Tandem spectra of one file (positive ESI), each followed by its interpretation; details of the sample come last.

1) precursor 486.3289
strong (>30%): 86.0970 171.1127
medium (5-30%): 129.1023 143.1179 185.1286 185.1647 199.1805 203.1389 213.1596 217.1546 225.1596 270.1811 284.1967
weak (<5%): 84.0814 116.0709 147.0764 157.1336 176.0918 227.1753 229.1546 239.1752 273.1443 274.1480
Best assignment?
Peaks explained: 171.1127 C8H15N2O2+, 143.1179 C7H15N2O+, 86.0970 C5H12N+. C23H44N5O6+; most likely C23H43N5O6 as [M+H]+. No structure assigned. Observed at 4.5 min.

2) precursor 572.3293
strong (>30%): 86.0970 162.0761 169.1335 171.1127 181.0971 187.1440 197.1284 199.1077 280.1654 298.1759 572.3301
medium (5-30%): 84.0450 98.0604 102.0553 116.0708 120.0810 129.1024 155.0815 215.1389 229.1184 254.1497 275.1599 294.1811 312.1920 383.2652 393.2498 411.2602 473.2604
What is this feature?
C26H46N5O9+; most likely C26H45N5O9 as [M+H]+. No structure assigned. Observed at 4.5 min.

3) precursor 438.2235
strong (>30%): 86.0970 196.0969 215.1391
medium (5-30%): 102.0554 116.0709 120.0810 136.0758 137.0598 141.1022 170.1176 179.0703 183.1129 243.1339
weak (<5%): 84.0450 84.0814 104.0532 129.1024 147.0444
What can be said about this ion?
C21H32N3O7+; most likely C21H31N3O7 as [M+H]+. No structure assigned. Likely class: Polypeptides. Observed at 4.6 min.

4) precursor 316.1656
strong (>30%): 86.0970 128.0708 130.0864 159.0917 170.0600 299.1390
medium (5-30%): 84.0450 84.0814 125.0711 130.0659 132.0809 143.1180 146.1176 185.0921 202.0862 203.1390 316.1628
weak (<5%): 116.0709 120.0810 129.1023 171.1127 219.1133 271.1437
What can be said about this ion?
Fragment formulas: 170.0600 C11H8NO+, 130.0864 C6H12NO2+. C17H22N3O3+; most likely C17H21N3O3 as [M+H]+. No structure assigned. Likely class: Carboxylic acids and derivatives. Observed at 4.6 min.
Candidates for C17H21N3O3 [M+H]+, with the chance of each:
- 0.07 COC(=O)C1CCCN1C(=O)C(N)Cc1c[nH]c2ccccc12 (in silico)
- 0.04 CC1(C(=O)O)CCCN1C(=O)C(N)Cc1c[nH]c2ccccc12
- 0.03 NC(Cc1c[nH]c2ccccc12)C(=O)N1CCCCC1C(=O)O (in silico)
- 0.86 other

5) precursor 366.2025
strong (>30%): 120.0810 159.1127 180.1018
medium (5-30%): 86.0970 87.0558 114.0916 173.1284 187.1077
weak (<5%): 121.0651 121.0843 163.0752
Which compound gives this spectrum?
Peaks explained: 159.1127 C7H15N2O2+, 120.0810 C8H10N+. C18H28N3O5+; most likely C18H27N3O5 as [M+H]+. No structure assigned. Likely class: Polypeptides. Observed at 4.6 min.

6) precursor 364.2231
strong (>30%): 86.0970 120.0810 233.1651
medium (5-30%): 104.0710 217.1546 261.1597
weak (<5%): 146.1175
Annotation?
C19H30N3O4+; most likely C19H29N3O4 as [M+H]+. No structure assigned. Observed at 4.6 min.

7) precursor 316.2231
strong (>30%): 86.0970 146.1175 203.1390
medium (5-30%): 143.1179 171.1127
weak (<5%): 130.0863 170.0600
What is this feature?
Fragment formulas: 203.1390 C9H19N2O3+, 146.1175 C7H16NO2+, 86.0970 C5H12N+. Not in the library, but it fragments like H-Leu-Ile-OH (CCC(C)C(NC(=O)C(N)CC(C)C)C(=O)O) offset by +71.0371 = +C3H5NO. So [M+H]+ of C15H29N3O4. The link is tentative. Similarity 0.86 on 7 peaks. Observed at 4.6 min.

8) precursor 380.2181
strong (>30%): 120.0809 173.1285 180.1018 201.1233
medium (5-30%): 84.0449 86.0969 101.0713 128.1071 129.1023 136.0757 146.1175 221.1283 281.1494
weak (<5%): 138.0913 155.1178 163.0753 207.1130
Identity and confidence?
C19H30N3O5+; most likely C19H29N3O5 as [M+H]+. No structure assigned. Likely class: Polypeptides. Observed at 4.7 min.

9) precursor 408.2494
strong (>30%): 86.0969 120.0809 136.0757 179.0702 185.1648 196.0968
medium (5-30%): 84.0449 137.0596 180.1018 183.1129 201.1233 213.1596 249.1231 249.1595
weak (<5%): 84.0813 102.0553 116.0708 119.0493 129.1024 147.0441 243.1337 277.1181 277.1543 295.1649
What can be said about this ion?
C21H34N3O5+; most likely C21H33N3O5 as [M+H]+. No structure assigned. Likely class: Polypeptides. Observed at 4.7 min.

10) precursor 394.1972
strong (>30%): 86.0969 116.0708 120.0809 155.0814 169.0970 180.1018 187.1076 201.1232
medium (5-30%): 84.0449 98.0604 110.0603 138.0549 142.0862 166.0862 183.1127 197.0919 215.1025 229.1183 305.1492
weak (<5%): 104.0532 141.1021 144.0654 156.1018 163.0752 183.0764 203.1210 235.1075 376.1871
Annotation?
C19H28N3O6+; most likely C19H27N3O6 as [M+H]+. No structure assigned. Observed at 4.7 min.

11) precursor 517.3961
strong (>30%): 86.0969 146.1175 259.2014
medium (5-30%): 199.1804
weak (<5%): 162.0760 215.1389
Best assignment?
Ion formula C26H53N4O6+; adduct and structure open. Likely class: Carboxylic acids and derivatives. Observed at 4.7 min.

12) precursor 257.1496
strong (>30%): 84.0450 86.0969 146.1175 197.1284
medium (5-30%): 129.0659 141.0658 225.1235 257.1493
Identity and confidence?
Peaks explained: 197.1284 C10H17N2O2+, 86.0969 C5H12N+. Ion formula C12H21N2O4+; adduct and structure open. Likely class: Carboxylic acids and derivatives. Observed at 4.7 min.

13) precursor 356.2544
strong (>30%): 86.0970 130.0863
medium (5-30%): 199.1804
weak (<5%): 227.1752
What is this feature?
Main product ions: 199.1804 C11H23N2O+, 130.0863 C6H12NO2+, 86.0970 C5H12N+. C18H34N3O4+; most likely C18H33N3O4 as [M+H]+. No structure assigned. Observed at 4.8 min.
Candidates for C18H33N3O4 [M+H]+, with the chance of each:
- 0.06 CCC(C)C(N)C(=O)NC(C(=O)N1CCCC1C(=O)OC)C(C)CC (in silico)
- 0.05 CCC(C)C(NC(=O)C(N)CC(C)C)C(=O)N1CCCC1C(=O)OC (in silico)
- 0.89 other

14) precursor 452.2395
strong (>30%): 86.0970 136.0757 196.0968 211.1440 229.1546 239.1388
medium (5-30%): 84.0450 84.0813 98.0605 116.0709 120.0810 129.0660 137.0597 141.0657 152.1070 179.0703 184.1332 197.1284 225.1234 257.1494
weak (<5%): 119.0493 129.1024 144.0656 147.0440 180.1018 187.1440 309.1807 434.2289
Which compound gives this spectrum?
Main product ions: 229.1546 C11H21N2O3+, 211.1440 C11H19N2O2+. C22H34N3O7+; most likely C22H33N3O7 as [M+H]+. No structure assigned. Likely class: Polypeptides. Observed at 4.8 min.

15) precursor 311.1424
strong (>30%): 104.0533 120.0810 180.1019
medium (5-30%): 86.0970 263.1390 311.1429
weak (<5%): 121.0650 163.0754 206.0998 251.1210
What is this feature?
C15H23N2O3S+; most likely C15H22N2O3S as [M+H]+. No structure assigned. Likely class: Carboxylic acids and derivatives. Observed at 4.9 min.
Candidates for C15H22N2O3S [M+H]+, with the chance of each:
- 0.22 COC(=O)C(Cc1ccccc1)NC(=O)C(N)CCSC (in silico)
- 0.78 other

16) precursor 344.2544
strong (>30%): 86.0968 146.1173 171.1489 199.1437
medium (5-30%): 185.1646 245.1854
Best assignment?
Fragments: 171.1489 C9H19N2O+, 146.1173 C7H16NO2+. C17H34N3O4+; most likely C17H33N3O4 as [M+H]+. No structure assigned. Likely class: Polypeptides. Observed at 4.9 min.

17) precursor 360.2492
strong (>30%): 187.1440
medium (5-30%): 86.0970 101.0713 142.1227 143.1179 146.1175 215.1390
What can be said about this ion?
C17H34N3O5+; most likely C17H33N3O5 as [M+H]+. No structure assigned. Likely class: Polypeptides. Observed at 4.9 min.

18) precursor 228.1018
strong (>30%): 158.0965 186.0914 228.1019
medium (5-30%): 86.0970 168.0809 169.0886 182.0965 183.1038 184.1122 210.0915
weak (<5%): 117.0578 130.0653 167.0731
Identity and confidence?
Peaks explained: 186.0914 C12H12NO+, 182.0965 C13H12N+, 158.0965 C11H12N+. Ion formula C14H14NO2+; adduct and structure open. Likely class: Indoles and derivatives. Observed at 4.9 min.

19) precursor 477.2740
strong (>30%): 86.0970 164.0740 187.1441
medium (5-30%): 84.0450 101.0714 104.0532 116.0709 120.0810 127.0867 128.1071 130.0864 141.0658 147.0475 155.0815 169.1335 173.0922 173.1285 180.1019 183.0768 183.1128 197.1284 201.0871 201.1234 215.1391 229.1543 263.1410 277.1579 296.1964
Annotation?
C21H41N4O6S+; most likely C21H40N4O6S as [M+H]+. No structure assigned. Observed at 4.9 min.

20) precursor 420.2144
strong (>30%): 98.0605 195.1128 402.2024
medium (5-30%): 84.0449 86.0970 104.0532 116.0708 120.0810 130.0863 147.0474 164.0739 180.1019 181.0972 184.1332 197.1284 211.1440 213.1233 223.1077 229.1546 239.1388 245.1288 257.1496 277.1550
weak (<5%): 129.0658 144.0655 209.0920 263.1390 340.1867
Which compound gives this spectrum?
C18H34N3O6S+; most likely C18H33N3O6S as [M+H]+. No structure assigned. Observed at 5.0 min.

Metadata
Source given for the study: environmental samples
MS platform: Q Exactive
Preparation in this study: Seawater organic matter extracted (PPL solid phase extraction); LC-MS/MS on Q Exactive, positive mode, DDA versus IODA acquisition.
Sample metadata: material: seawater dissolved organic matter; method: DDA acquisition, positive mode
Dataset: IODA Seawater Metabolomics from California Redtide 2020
